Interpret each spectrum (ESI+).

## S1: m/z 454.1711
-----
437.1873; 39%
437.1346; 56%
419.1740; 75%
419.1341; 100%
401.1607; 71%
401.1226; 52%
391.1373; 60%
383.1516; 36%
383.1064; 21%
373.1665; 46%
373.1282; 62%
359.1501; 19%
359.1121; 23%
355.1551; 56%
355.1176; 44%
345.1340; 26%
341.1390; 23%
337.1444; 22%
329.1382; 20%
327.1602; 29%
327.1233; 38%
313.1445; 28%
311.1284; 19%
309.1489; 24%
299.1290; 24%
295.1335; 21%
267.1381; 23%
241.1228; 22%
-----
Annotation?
Ion formula C21H28NO10+; adduct and structure open. This ion alone may not settle the call. (p = 0.96). It comes off at 4.5 min.
Peak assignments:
  241.1228: C16H17O2+
  267.1381: C18H19O2+
  295.1335: C19H19O3+
  299.1290: C18H19O4+
  309.1489: C20H21O3+
  311.1284: C19H19O4+
  313.1445: C19H21O4+
  327.1233: C19H19O5+
  327.1602: C20H23O4+
  329.1382: C19H21O5+
  341.1390: C20H21O5+
  345.1340: C19H21O6+
  355.1176: C20H19O6+
  359.1121: C19H19O7+
  359.1501: C20H23O6+
  373.1282: C20H21O7+
  401.1226: C21H21O8+
  419.1341: C21H23O9+

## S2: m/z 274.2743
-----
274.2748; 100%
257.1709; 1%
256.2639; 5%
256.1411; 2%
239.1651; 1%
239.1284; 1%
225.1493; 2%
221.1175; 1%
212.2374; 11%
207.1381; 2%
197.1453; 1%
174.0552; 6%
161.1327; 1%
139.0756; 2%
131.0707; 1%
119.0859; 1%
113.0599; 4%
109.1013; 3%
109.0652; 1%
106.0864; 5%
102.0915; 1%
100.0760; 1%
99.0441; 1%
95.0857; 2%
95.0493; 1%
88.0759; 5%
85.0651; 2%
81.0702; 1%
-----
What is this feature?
Ion formula C16H36NO2+; adduct and structure open. (p = 0.96). It comes off at 8.6 min.
Possible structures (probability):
  Palmitic acid, CCCCCCCCCCCCCCCC(=O)O as [M+NH4]+: 0.30
  Lauryldiethanolamine, CCCCCCCCCCCCN(CCO)CCO as [M+H]+: 0.18
  Methyl pentadecanoate, CCCCCCCCCCCCCCC(=O)OC as [M+NH4]+: 0.05
  other: 0.47
Peak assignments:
  81.0702: C6H9+
  85.0651: C5H9O+
  88.0759: C4H10NO+
  95.0857: C7H11+
  100.0760: C5H10NO+
  102.0915: C5H12NO+
  106.0864: C4H12NO2+
  109.1013: C8H13+
  212.2374: C14H30N+
  256.2639: C16H34NO+
  274.2748: C16H36NO2+ (precursor)

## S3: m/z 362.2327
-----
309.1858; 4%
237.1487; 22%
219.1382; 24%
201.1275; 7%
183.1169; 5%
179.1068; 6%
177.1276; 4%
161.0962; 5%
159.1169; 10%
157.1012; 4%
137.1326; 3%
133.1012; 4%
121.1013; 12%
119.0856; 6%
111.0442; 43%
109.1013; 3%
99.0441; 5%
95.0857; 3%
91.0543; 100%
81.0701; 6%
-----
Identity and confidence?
Ion C21H32NO4+, likely [M+NH4]+ of C21H28O4; structure open. (p = 0.98). It comes off at 10.2 min.
Peak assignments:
  81.0701: C6H9+
  91.0543: C7H7+
  99.0441: C5H7O2+
  111.0442: C6H7O2+
  119.0856: C9H11+
  121.1013: C9H13+
  159.1169: C12H15+
  161.0962: C11H13O+
  179.1068: C11H15O2+
  183.1169: C14H15+
  201.1275: C14H17O+
  219.1382: C14H19O2+
  237.1487: C14H21O3+

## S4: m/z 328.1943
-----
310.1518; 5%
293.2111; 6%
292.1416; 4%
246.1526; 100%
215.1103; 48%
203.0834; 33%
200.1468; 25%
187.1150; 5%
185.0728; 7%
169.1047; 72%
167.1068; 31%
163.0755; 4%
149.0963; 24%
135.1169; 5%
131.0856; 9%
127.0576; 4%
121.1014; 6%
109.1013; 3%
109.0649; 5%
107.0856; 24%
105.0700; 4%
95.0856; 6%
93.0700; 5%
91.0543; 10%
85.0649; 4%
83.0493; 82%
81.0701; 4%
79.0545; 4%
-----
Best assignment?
Ion formula C17H30NO3S+; adduct and structure open. (p = 0.96). It comes off at 10.0 min.
Peak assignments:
  79.0545: C6H7+
  83.0493: C5H7O+
  91.0543: C7H7+
  93.0700: C7H9+
  95.0856: C7H11+
  105.0700: C8H9+
  107.0856: C8H11+
  109.0649: C7H9O+
  121.1014: C9H13+
  131.0856: C10H11+
  135.1169: C10H15+
  149.0963: C10H13O+
  163.0755: C10H11O2+
  167.1068: C10H15O2+
  169.1047: C10H17S+
  187.1150: C10H19OS+
  200.1468: C11H22NS+
  215.1103: C11H19O2S+
  246.1526: C12H24NO2S+

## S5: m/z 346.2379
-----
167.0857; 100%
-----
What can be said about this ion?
Ion C21H32NO3+, likely [M+NH4]+ of C21H28O3; structure open. (p = 0.87). It comes off at 10.8 min.
Peak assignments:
  167.0857: C13H11+

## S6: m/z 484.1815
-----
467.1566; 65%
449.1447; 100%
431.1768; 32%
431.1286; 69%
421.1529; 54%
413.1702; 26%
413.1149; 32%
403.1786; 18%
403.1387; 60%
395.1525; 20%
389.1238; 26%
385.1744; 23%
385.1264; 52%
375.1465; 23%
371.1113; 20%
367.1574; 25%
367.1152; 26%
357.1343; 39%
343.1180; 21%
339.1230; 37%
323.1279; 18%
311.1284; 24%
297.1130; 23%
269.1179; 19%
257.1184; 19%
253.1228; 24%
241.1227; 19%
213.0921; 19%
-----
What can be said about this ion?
Ion formula C22H30NO11+; adduct and structure open. (p = 0.91). It comes off at 4.0 min.
Peak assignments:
  213.0921: C14H13O2+
  241.1227: C16H17O2+
  253.1228: C17H17O2+
  257.1184: C16H17O3+
  269.1179: C17H17O3+
  311.1284: C19H19O4+
  323.1279: C20H19O4+
  339.1230: C20H19O5+
  343.1180: C19H19O6+
  357.1343: C20H21O6+
  385.1744: C18H27NO8+•
  389.1238: C20H21O8+
  403.1387: C21H23O8+
  449.1447: C22H25O10+
  467.1566: C22H27O11+

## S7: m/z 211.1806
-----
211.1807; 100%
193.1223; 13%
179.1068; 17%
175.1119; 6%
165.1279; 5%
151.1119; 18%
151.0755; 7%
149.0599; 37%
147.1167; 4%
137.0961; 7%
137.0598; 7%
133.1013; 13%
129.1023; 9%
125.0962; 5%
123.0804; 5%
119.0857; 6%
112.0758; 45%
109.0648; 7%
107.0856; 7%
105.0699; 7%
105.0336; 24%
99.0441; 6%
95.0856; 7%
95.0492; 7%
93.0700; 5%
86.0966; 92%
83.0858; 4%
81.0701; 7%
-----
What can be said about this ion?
Ion C12H23N2O+, likely [M+H]+ of C12H22N2O; structure open. (p = 0.97). It comes off at 7.9 min.
Possible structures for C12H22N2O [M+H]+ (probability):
  N-cyclohexylpiperidine-1-carboxamide, O=C(NC1CCCCC1)N1CCCCC1: 0.27
  other: 0.73
Peak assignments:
  81.0701: C6H9+
  83.0858: C6H11+
  86.0966: C5H12N+
  93.0700: C7H9+
  95.0492: C6H7O+
  95.0856: C7H11+
  105.0336: C7H5O+
  105.0699: C8H9+
  107.0856: C8H11+
  109.0648: C7H9O+
  112.0758: C6H10NO+
  119.0857: C9H11+
  123.0804: C8H11O+
  125.0962: C8H13O+
  129.1023: C6H13N2O+
  133.1013: C10H13+
  137.0961: C9H13O+
  147.1167: C11H15+
  151.1119: C10H15O+
  165.1279: C11H17O+
  211.1807: C12H23N2O+ (precursor)

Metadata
Source given for the study: environmental samples
MS platform: Q Exactive
Study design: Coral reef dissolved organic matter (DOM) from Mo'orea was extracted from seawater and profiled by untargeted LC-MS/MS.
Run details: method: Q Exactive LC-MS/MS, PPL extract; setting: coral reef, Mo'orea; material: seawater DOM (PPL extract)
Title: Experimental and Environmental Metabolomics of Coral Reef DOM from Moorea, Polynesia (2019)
